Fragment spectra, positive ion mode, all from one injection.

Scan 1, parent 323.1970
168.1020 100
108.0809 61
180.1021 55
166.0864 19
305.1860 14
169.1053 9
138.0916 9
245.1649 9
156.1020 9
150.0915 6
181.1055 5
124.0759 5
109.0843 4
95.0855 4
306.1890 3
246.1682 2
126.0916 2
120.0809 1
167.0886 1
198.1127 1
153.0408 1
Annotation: Ion formula probably C17H27N2O4+. Confidence 0.64. tR 187 s.
Assigned peaks: 108.0809 C7H10N+; 124.0759 C7H10NO+ (C10H17NO3 lost); 138.0916 C8H12NO+ (C9H15NO3 lost); 150.0915 C9H12NO+ (C8H15NO3 lost); 156.1020 C8H14NO2+ (C9H13NO2 lost); 166.0864 C9H12NO2+ (C8H15NO2 lost); 168.1020 C9H14NO2+ (C8H13NO2 lost); 180.1021 C10H14NO2+ (C7H13NO2 lost); 245.1649 C15H21N2O+ (C2H6O3 lost); 305.1860 C17H25N2O3+ (H2O lost)

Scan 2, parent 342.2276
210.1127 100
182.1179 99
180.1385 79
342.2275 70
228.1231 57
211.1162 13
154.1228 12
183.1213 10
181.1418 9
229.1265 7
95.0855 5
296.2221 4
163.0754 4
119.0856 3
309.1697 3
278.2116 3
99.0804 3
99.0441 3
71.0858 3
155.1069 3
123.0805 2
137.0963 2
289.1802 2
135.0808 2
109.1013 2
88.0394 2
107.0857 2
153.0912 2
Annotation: C18H32NO5+; most likely C18H31NO5 as [M+H]+. No structure assigned. Likely class: Carboxylic acids and derivatives. Confidence 0.86. tR 210 s.
Assigned peaks: 95.0855 C7H11+; 154.1228 C9H16NO+ (C9H16O4 lost); 180.1385 C11H18NO+ (C7H14O4 lost); 182.1179 C10H16NO2+ (C8H16O3 lost); 210.1127 C11H16NO3+ (C7H16O2 lost); 228.1231 C11H18NO4+ (C7H14O lost); 342.2275 C18H32NO5+ (precursor)

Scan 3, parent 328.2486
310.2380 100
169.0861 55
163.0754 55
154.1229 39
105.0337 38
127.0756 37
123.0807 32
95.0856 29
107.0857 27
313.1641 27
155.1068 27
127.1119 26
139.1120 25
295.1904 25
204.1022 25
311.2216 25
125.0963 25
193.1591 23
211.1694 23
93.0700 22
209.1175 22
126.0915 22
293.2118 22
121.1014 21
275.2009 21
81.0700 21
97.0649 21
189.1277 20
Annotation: The ion is C18H34NO4+. Confidence 0.99. tR 210 s.
Assigned peaks: 81.0700 C6H9+; 93.0700 C7H9+; 95.0856 C7H11+; 97.0649 C6H9O+; 105.0337 C7H5O+; 107.0857 C8H11+; 121.1014 C9H13+; 123.0807 C8H11O+; 125.0963 C8H13O+; 127.0756 C7H11O2+; 127.1119 C8H15O+; 139.1120 C9H15O+ (C9H19NO3 lost); 154.1229 C9H16NO+ (C9H18O3 lost); 155.1068 C9H15O2+ (C9H19NO2 lost); 163.0754 C10H11O2+ (C8H23NO2 lost); 169.0861 C9H13O3+ (C9H21NO lost); 193.1591 C13H21O+ (C5H13NO3 lost); 211.1694 C13H23O2+ (C5H11NO2 lost); 275.2009 C18H27O2+ (2 H2O + NH3 lost); 293.2118 C18H29O3+ (H2O + NH3 lost); 310.2380 C18H32NO3+ (H2O lost); 311.2216 C18H31O4+ (NH3 lost)

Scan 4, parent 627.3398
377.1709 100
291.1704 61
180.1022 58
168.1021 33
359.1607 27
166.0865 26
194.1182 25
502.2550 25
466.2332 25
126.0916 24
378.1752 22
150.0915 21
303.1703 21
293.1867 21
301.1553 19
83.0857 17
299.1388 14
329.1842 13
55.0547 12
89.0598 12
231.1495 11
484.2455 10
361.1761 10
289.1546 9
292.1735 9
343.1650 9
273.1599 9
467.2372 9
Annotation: C33H47N4O8+; most likely C33H46N4O8 as [M+H]+. No structure assigned. Likely class: Tetrapyrroles and derivatives. Confidence 0.94. tR 218 s.
Assigned peaks: 55.0547 C4H7+; 83.0857 C6H11+; 126.0916 C7H12NO+; 150.0915 C9H12NO+; 166.0865 C9H12NO2+; 168.1021 C9H14NO2+; 180.1022 C10H14NO2+; 194.1182 C11H16NO2+; 231.1495 C14H19N2O+; 273.1599 C16H21N2O2+; 289.1546 C16H21N2O3+; 291.1704 C16H23N2O3+; 293.1867 C16H25N2O3+; 299.1388 C17H19N2O3+; 301.1553 C17H21N2O3+; 303.1703 C17H23N2O3+; 329.1842 C16H27NO6+•; 343.1650 C19H23N2O4+; 359.1607 C19H23N2O5+; 361.1761 C19H25N2O5+; 377.1709 C19H25N2O6+; 466.2332 C26H32N3O5+ (C7H15NO3 lost); 484.2455 C26H34N3O6+ (C7H13NO2 lost); 502.2550 C26H36N3O7+ (C7H11NO lost)

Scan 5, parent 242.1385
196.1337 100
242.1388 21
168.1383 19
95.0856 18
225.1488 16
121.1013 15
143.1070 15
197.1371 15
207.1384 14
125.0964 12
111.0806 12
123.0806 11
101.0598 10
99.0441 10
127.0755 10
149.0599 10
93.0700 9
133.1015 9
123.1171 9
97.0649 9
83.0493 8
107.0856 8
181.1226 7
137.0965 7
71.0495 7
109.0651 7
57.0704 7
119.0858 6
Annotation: C12H20NO4+; most likely C12H19NO4 as [M+H]+. No structure assigned. Confidence 0.78. tR 195 s.
Assigned peaks: 57.0704 C4H9+ (C8H11NO4 lost); 71.0495 C4H7O+ (C8H13NO3 lost); 83.0493 C5H7O+ (C7H13NO3 lost); 93.0700 C7H9+ (C5H11NO4 lost); 95.0856 C7H11+ (C5H9NO4 lost); 97.0649 C6H9O+ (C6H11NO3 lost); 99.0441 C5H7O2+ (C7H13NO2 lost); 101.0598 C5H9O2+ (C7H11NO2 lost); 107.0856 C8H11+ (C4H9NO4 lost); 109.0651 C7H9O+ (C5H11NO3 lost); 111.0806 C7H11O+ (C5H9NO3 lost); 119.0858 C9H11+ (C3H9NO4 lost); 121.1013 C9H13+ (C3H7NO4 lost); 123.0806 C8H11O+ (C4H9NO3 lost); 123.1171 C9H15+ (C3H5NO4 lost); 125.0964 C8H13O+ (C4H7NO3 lost); 127.0755 C7H11O2+ (C5H9NO2 lost); 133.1015 C10H13+ (C2H7NO4 lost); 137.0965 C9H13O+ (C3H7NO3 lost); 143.1070 C8H15O2+ (C4H5NO2 lost); 149.0599 C9H9O2+ (C3H11NO2 lost); 168.1383 C10H18NO+ (C2H2O3 lost); 181.1226 C11H17O2+ (CH3NO2 lost); 196.1337 C11H18NO2+ (CH2O2 lost); 242.1388 C12H20NO4+ (precursor)
Candidates for C12H19NO4 [M+H]+, with the chance of each: 0.07 CCC(C)(C)C(=O)C(=O)N1CCCC1C(=O)O; 0.04 CCCCCCC(=O)N1C(=O)CCC1C(=O)O (in silico); 0.89 not listed

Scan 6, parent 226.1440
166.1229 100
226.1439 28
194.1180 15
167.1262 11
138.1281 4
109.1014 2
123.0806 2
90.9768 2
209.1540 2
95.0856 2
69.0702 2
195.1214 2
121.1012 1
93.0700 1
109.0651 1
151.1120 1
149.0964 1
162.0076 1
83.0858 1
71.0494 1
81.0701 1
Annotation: C12H20NO3+; most likely C12H19NO3 as [M+H]+. No structure assigned. Likely class: Carboxylic acids and derivatives. Confidence 0.98. tR 223 s.
Assigned peaks: 166.1229 C10H16NO+ (C2H4O2 lost); 194.1180 C11H16NO2+ (CH4O lost); 226.1439 C12H20NO3+ (precursor)
Candidates for C12H19NO3 [M+H]+, with the chance of each: 0.20 methyl 2-(3-oxo-2-azaspiro[4.5]decan-2-yl)acetate, COC(=O)CN1CC2(CCCCC2)CC1=O (in silico); 0.80 not listed

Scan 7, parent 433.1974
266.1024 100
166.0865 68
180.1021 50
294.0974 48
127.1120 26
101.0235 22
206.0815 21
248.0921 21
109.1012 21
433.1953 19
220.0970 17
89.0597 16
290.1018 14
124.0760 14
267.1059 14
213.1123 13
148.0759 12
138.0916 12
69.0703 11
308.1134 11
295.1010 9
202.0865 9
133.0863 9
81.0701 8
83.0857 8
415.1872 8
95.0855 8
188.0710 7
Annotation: Level 4: C22H28N2O7 | [M+H]+. tR 218 s.
Assigned peaks: 69.0703 C5H9+; 81.0701 C6H9+; 83.0857 C6H11+; 89.0597 C4H9O2+; 95.0855 C7H11+; 101.0235 C4H5O3+; 109.1012 C8H13+; 124.0760 C7H10NO+; 127.1120 C8H15O+; 133.0863 C6H13O3+; 138.0916 C8H12NO+; 148.0759 C9H10NO+; 166.0865 C9H12NO2+; 180.1021 C10H14NO2+; 188.0710 C11H10NO2+; 202.0865 C12H12NO2+; 206.0815 C11H12NO3+; 213.1123 C11H17O4+; 220.0970 C12H14NO3+; 248.0921 C13H14NO4+ (C9H15NO3 lost); 266.1024 C13H16NO5+ (C9H13NO2 lost); 290.1018 C15H16NO5+ (C7H13NO2 lost); 294.0974 C14H16NO6+ (C8H13NO lost); 308.1134 C15H18NO6+ (C7H11NO lost); 415.1872 C22H27N2O6+ (H2O lost); 433.1953 C22H29N2O7+ (precursor)

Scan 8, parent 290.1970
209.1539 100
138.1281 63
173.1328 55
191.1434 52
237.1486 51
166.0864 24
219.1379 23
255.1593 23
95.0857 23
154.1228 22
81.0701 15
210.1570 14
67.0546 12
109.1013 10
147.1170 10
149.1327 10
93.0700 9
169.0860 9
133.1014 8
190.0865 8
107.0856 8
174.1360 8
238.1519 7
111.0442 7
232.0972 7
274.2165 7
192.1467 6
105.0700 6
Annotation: The ion is C14H28NO5+. Confidence 1.00. tR 216 s.
Assigned peaks: 67.0546 C5H7+; 81.0701 C6H9+; 93.0700 C7H9+ (C7H19NO5 lost); 95.0857 C7H11+ (C7H17NO5 lost); 105.0700 C8H9+ (C6H19NO5 lost); 107.0856 C8H11+ (C6H17NO5 lost); 109.1013 C8H13+ (C6H15NO5 lost); 111.0442 C6H7O2+ (C8H21NO3 lost); 133.1014 C10H13+ (C4H15NO5 lost); 147.1170 C11H15+ (C3H13NO5 lost); 149.1327 C11H17+ (C3H11NO5 lost); 154.1228 C9H16NO+ (C5H12O4 lost); 173.1328 C13H17+ (CH11NO5 lost); 191.1434 C13H19O+ (CH9NO4 lost); 209.1539 C13H21O2+ (CH7NO3 lost); 219.1379 C14H19O2+ (H9NO3 lost); 237.1486 C14H21O3+ (2 H2O + NH3 lost); 255.1593 C14H23O4+ (H2O + NH3 lost)

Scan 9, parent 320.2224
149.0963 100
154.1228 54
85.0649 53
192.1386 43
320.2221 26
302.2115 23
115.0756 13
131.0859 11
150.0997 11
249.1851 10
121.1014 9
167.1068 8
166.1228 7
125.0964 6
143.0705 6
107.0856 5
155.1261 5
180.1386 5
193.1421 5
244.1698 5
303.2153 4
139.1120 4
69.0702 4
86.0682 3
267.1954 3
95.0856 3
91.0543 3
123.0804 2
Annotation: The ion is C19H30NO3+. Confidence 0.99. tR 236 s.
Assigned peaks: 85.0649 C5H9O+; 107.0856 C8H11+; 115.0756 C6H11O2+; 121.1014 C9H13+ (C10H17NO3 lost); 125.0964 C8H13O+ (C11H17NO2 lost); 131.0859 C10H11+ (C9H19NO3 lost); 139.1120 C9H15O+ (C10H15NO2 lost); 143.0705 C7H11O3+ (C12H19N lost); 149.0963 C10H13O+ (C9H17NO2 lost); 154.1228 C9H16NO+ (C10H14O2 lost); 166.1228 C10H16NO+ (C9H14O2 lost); 167.1068 C10H15O2+ (C9H15NO lost); 180.1386 C11H18NO+ (C8H12O2 lost); 192.1386 C12H18NO+ (C7H12O2 lost); 244.1698 C16H22NO+ (C3H8O2 lost); 249.1851 C16H25O2+ (C3H5NO lost); 302.2115 C19H28NO2+ (H2O lost); 320.2221 C19H30NO3+ (precursor)

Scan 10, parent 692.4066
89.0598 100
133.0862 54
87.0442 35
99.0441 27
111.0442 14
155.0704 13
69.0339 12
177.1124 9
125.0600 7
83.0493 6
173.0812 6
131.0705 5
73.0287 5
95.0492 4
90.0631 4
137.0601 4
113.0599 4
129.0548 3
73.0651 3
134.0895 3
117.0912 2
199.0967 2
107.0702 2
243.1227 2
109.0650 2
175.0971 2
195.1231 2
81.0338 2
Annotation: C30H62NO16+; most likely C30H58O16 as [M+NH4]+. No structure assigned. Confidence 0.97. tR 170 s.
Assigned peaks: 69.0339 C4H5O+; 73.0287 C3H5O2+; 83.0493 C5H7O+; 87.0442 C4H7O2+; 89.0598 C4H9O2+; 99.0441 C5H7O2+; 111.0442 C6H7O2+; 125.0600 C7H9O2+; 131.0705 C6H11O3+; 133.0862 C6H13O3+; 155.0704 C8H11O3+; 173.0812 C8H13O4+; 177.1124 C8H17O4+

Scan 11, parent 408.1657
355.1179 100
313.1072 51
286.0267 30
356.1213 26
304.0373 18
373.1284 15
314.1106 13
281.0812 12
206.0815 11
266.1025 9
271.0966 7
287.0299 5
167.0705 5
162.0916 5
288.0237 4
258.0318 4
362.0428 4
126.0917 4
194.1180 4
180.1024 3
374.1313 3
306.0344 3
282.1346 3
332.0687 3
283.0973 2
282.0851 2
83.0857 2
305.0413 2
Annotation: C20H26NO8+; most likely C20H22O8 as [M+NH4]+. No structure assigned. Confidence 0.96. tR 199 s.
Assigned peaks: 162.0916 C10H12NO+; 167.0705 C9H11O3+; 206.0815 C11H12NO3+; 266.1025 C13H16NO5+ (C7H10O3 lost); 271.0966 C16H15O4+ (C4H11NO4 lost); 281.0812 C17H13O4+ (C3H13NO4 lost); 313.1072 C18H17O5+ (C2H9NO3 lost); 355.1179 C20H19O6+ (2 H2O + NH3 lost); 373.1284 C20H21O7+ (H2O + NH3 lost)
Candidates for C20H22O8 [M+NH4]+, with the chance of each: 0.34 COc1cc(CCC(=O)O)cc(-c2cc(CCC(=O)O)cc(OC)c2O)c1O; 0.05 COc1ccc(-c2c(C(=O)O)cc(OC)c(OC)c2OC)c(CCC(=O)O)c1; 0.61 not listed

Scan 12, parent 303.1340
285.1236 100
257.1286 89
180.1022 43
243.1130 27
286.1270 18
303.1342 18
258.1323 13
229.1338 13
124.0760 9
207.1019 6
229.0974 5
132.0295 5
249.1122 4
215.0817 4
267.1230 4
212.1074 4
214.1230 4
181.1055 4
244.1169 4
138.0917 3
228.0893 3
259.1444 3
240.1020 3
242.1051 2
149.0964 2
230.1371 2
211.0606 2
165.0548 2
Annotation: The ion is C16H19N2O4+. Confidence 1.00. tR 196 s.
Assigned peaks: 124.0760 C7H10NO+ (C9H9NO3 lost); 132.0295 C4H6NO4+ (C12H13N lost); 180.1022 C10H14NO2+ (C6H5NO2 lost); 207.1019 C12H15O3+ (C4H4N2O lost); 212.1074 C14H14NO+ (C2H5NO3 lost); 215.0817 C12H11N2O2+ (C4H8O2 lost); 229.0974 C13H13N2O2+ (C3H6O2 lost); 229.1338 C14H17N2O+ (C2H2O3 lost); 243.1130 C14H15N2O2+ (C2H4O2 lost); 249.1122 C14H17O4+ (C2H2N2 lost); 257.1286 C15H17N2O2+ (CH2O2 lost); 285.1236 C16H17N2O3+ (H2O lost); 303.1342 C16H19N2O4+ (precursor)

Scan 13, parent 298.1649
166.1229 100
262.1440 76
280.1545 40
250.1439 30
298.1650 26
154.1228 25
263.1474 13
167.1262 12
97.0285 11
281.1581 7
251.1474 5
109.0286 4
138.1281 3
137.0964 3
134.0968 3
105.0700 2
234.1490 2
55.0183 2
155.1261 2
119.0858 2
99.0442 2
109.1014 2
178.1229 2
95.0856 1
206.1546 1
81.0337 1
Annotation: The ion is C15H24NO5+. Confidence 0.95. tR 165 s.
Assigned peaks: 97.0285 C5H5O2+; 109.0286 C6H5O2+ (C9H19NO3 lost); 154.1228 C9H16NO+ (C6H8O4 lost); 166.1229 C10H16NO+ (C5H8O4 lost); 250.1439 C14H20NO3+ (CH4O2 lost); 262.1440 C15H20NO3+ (2 H2O lost); 280.1545 C15H22NO4+ (H2O lost); 298.1650 C15H24NO5+ (precursor)

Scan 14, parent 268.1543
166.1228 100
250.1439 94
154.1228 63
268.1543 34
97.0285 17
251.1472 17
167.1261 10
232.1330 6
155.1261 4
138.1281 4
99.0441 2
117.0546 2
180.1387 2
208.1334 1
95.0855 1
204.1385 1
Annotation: The ion is C14H22NO4+. Confidence 0.99. tR 176 s.
Assigned peaks: 97.0285 C5H5O2+ (C9H17NO2 lost); 154.1228 C9H16NO+ (C5H6O3 lost); 166.1228 C10H16NO+ (C4H6O3 lost); 232.1330 C14H18NO2+ (2 H2O lost); 250.1439 C14H20NO3+ (H2O lost); 268.1543 C14H22NO4+ (precursor)

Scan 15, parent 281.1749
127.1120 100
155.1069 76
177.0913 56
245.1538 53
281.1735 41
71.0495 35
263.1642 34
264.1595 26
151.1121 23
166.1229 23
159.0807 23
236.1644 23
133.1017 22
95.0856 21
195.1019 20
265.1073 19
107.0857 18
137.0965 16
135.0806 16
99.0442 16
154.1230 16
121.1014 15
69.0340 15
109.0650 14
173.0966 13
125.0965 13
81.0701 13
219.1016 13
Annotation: The ion is C16H25O4+. Confidence 0.99. tR 216 s.
Assigned peaks: 69.0340 C4H5O+; 71.0495 C4H7O+; 81.0701 C6H9+; 95.0856 C7H11+ (C9H14O4 lost); 99.0442 C5H7O2+ (C11H18O2 lost); 107.0857 C8H11+ (C8H14O4 lost); 109.0650 C7H9O+ (C9H16O3 lost); 121.1014 C9H13+ (C7H12O4 lost); 125.0965 C8H13O+ (C8H12O3 lost); 127.1120 C8H15O+ (C8H10O3 lost); 133.1017 C10H13+ (C6H12O4 lost); 135.0806 C9H11O+ (C7H14O3 lost); 137.0965 C9H13O+ (C7H12O3 lost); 151.1121 C10H15O+ (C6H10O3 lost); 155.1069 C9H15O2+ (C7H10O2 lost); 177.0913 C11H13O2+ (C5H12O2 lost); 195.1019 C11H15O3+ (C5H10O lost); 219.1016 C13H15O3+ (C3H10O lost); 245.1538 C16H21O2+ (2 H2O lost); 263.1642 C16H23O3+ (H2O lost); 281.1735 C16H25O4+ (precursor)

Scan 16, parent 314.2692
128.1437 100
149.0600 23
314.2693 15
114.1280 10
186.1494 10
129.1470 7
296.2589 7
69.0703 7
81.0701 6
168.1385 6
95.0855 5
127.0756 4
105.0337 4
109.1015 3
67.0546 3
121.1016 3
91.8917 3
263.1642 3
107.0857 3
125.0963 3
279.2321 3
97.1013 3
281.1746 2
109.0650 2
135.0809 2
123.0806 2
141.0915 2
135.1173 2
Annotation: C18H36NO3+; most likely C18H35NO3 as [M+H]+. No structure assigned. Confidence 0.75. tR 236 s.
Assigned peaks: 69.0703 C5H9+; 81.0701 C6H9+; 95.0855 C7H11+; 114.1280 C7H16N+; 127.0756 C7H11O2+ (C11H25NO lost); 128.1437 C8H18N+ (C10H18O3 lost); 168.1385 C10H18NO+ (C8H18O2 lost); 186.1494 C10H20NO2+ (C8H16O lost); 296.2589 C18H34NO2+ (H2O lost); 314.2693 C18H36NO3+ (precursor)

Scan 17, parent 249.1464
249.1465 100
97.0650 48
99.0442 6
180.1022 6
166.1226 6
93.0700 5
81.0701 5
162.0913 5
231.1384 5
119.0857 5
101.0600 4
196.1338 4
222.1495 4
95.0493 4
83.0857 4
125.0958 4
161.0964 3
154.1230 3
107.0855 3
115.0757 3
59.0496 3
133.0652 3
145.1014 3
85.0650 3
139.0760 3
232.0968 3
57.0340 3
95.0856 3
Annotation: C13H22NaO3+; most likely C13H22O3 as [M+Na]+. No structure assigned. This ion alone may not settle the call. Confidence 0.90. tR 204 s.
Assigned peaks: 57.0340 C3H5O+ (C10H17NaO2 lost); 59.0496 C3H7O+ (C10H15NaO2 lost); 81.0701 C6H9+ (C7H13NaO3 lost); 83.0857 C6H11+ (C7H11NaO3 lost); 85.0650 C5H9O+ (C8H13NaO2 lost); 93.0700 C7H9+ (C6H13NaO3 lost); 95.0493 C6H7O+ (C7H15NaO2 lost); 95.0856 C7H11+ (C6H11NaO3 lost); 97.0650 C6H9O+ (C7H13NaO2 lost); 99.0442 C5H7O2+ (C8H15NaO lost); 101.0600 C5H9O2+ (C8H13NaO lost); 107.0855 C8H11+ (C5H11NaO3 lost); 115.0757 C6H11O2+ (C7H11NaO lost); 119.0857 C9H11+ (C4H11NaO3 lost); 125.0958 C8H13O+ (C5H9NaO2 lost); 133.0652 C9H9O+ (C4H13NaO2 lost); 139.0760 C8H11O2+ (C5H11NaO lost); 145.1014 C11H13+ (C2H9NaO3 lost); 161.0964 C11H13O+ (C2H9NaO2 lost); 249.1465 C13H22NaO3+ (precursor)

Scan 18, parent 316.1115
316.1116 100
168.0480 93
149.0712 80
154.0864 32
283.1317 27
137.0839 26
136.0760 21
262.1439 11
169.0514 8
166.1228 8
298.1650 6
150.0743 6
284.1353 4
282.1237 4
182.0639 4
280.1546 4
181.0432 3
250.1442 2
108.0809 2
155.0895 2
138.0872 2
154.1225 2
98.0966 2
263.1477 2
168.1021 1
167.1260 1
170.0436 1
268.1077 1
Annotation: Formula C16H17N3O2S, ion [M+H]+. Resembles Omeprazole 4-desmethylthioether (COc1ccc2[nH]c(SCc3[nH]cc(C)c(=O)c3C)nc2c1) but not peak for peak; possibly an isomer. Compound class: Organoheterocyclic compounds > Benzimidazoles. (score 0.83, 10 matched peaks). tR 163 s.
Assigned peaks: 108.0809 C7H10N+; 136.0760 C8H10NO+ (C8H8N2OS lost); 137.0839 C8H11NO+•; 149.0712 C8H9N2O+ (C8H9NOS lost); 168.0480 C8H10NOS+ (C8H8N2O lost); 181.0432 C8H9N2OS+ (C8H9NO lost); 268.1077 C15H14N3O2+ (CH4S lost); 282.1237 C16H16N3O2+ (H2S lost); 283.1317 C16H17N3O2+•; 316.1116 C16H18N3O2S+ (precursor)

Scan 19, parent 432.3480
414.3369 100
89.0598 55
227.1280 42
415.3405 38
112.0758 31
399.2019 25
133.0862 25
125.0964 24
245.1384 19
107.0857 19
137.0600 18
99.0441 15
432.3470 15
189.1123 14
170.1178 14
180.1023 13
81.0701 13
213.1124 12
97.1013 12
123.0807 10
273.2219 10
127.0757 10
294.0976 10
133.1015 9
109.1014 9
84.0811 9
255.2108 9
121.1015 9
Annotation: The ion is C27H46NO3+. Confidence 0.96. tR 222 s.
Assigned peaks: 81.0701 C6H9+; 84.0811 C5H10N+; 97.1013 C7H13+; 99.0441 C5H7O2+; 107.0857 C8H11+; 109.1014 C8H13+; 112.0758 C6H10NO+; 121.1015 C9H13+; 123.0807 C8H11O+; 125.0964 C8H13O+; 127.0757 C7H11O2+; 133.1015 C10H13+; 137.0600 C8H9O2+; 170.1178 C9H16NO2+; 180.1023 C10H14NO2+; 255.2108 C19H27+ (C8H19NO3 lost); 273.2219 C19H29O+ (C8H17NO2 lost); 414.3369 C27H44NO2+ (H2O lost); 432.3470 C27H46NO3+ (precursor)

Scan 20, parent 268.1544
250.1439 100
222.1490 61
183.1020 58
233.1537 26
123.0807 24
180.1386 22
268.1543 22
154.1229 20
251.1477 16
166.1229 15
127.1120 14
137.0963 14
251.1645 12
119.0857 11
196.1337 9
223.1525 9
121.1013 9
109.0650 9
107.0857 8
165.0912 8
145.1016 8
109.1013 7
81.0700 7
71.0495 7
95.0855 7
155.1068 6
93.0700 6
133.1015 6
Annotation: C14H22NO4+; most likely C14H21NO4 as [M+H]+. No structure assigned. Confidence 0.77. tR 202 s.
Assigned peaks: 71.0495 C4H7O+ (C10H15NO3 lost); 81.0700 C6H9+ (C8H13NO4 lost); 93.0700 C7H9+ (C7H13NO4 lost); 95.0855 C7H11+ (C7H11NO4 lost); 107.0857 C8H11+ (C6H11NO4 lost); 109.0650 C7H9O+ (C7H13NO3 lost); 109.1013 C8H13+ (C6H9NO4 lost); 119.0857 C9H11+ (C5H11NO4 lost); 121.1013 C9H13+ (C5H9NO4 lost); 123.0807 C8H11O+ (C6H11NO3 lost); 127.1120 C8H15O+ (C6H7NO3 lost); 133.1015 C10H13+ (C4H9NO4 lost); 137.0963 C9H13O+ (C5H9NO3 lost); 145.1016 C11H13+ (C3H9NO4 lost); 154.1229 C9H16NO+ (C5H6O3 lost); 155.1068 C9H15O2+ (C5H7NO2 lost); 165.0912 C10H13O2+ (C4H9NO2 lost); 166.1229 C10H16NO+ (C4H6O3 lost); 180.1386 C11H18NO+ (C3H4O3 lost); 183.1020 C10H15O3+ (C4H7NO lost); 196.1337 C11H18NO2+ (C3H4O2 lost); 222.1490 C13H20NO2+ (CH2O2 lost); 250.1439 C14H20NO3+ (H2O lost); 268.1543 C14H22NO4+ (precursor)

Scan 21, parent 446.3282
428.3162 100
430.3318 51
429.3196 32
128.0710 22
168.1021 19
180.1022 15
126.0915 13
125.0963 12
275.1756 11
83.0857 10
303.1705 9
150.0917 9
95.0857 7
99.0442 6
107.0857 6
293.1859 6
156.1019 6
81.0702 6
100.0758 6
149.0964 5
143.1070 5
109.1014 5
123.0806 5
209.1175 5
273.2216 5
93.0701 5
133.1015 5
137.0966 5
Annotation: The ion is C27H44NO4+. Likely class: Steroids and steroid derivatives. Confidence 0.99. tR 216 s.
Assigned peaks: 81.0702 C6H9+; 83.0857 C6H11+; 93.0701 C7H9+; 95.0857 C7H11+; 99.0442 C5H7O2+; 100.0758 C5H10NO+; 107.0857 C8H11+; 109.1014 C8H13+; 123.0806 C8H11O+; 125.0963 C8H13O+; 126.0915 C7H12NO+; 128.0710 C6H10NO2+; 133.1015 C10H13+; 137.0966 C9H13O+; 143.1070 C8H15O2+; 149.0964 C10H13O+; 150.0917 C9H12NO+; 156.1019 C8H14NO2+; 168.1021 C9H14NO2+; 180.1022 C10H14NO2+; 209.1175 C12H17O3+; 273.2216 C19H29O+ (C8H15NO3 lost); 428.3162 C27H42NO3+ (H2O lost)

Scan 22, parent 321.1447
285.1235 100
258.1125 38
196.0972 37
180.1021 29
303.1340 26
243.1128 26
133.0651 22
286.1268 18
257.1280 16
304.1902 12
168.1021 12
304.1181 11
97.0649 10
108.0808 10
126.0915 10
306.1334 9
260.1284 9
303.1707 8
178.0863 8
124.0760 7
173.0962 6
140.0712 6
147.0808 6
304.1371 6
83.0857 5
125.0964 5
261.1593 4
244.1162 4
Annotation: Ion formula probably C16H21N2O5+. Confidence 0.81. tR 180 s.
Assigned peaks: 83.0857 C6H11+; 97.0649 C6H9O+; 108.0808 C7H10N+; 124.0760 C7H10NO+ (C9H11NO4 lost); 125.0964 C8H13O+ (C8H8N2O4 lost); 126.0915 C7H12NO+ (C9H9NO4 lost); 133.0651 C9H9O+ (C7H12N2O4 lost); 140.0712 C7H10NO2+ (C9H11NO3 lost); 147.0808 C10H11O+ (C6H10N2O4 lost); 168.1021 C9H14NO2+ (C7H7NO3 lost); 173.0962 C12H13O+ (C4H8N2O4 lost); 178.0863 C10H12NO2+ (C6H9NO3 lost); 180.1021 C10H14NO2+ (C6H7NO3 lost); 196.0972 C10H14NO3+ (C6H7NO2 lost); 243.1128 C14H15N2O2+ (C2H6O3 lost); 257.1280 C15H17N2O2+ (CH2O2 + H2O lost); 258.1125 C15H16NO3+ (CH5NO2 lost); 260.1284 C15H18NO3+ (CH3NO2 lost); 285.1235 C16H17N2O3+ (2 H2O lost); 303.1340 C16H19N2O4+ (H2O lost); 304.1181 C16H18NO5+ (NH3 lost)

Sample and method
Source: Homo sapiens
MS platform: Q Exactive
Study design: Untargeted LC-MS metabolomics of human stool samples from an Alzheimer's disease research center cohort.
Sample: material: stool
Dataset: U19 Stanford ADRC Samples
Keywords: metabolomics, stool samples
MassIVE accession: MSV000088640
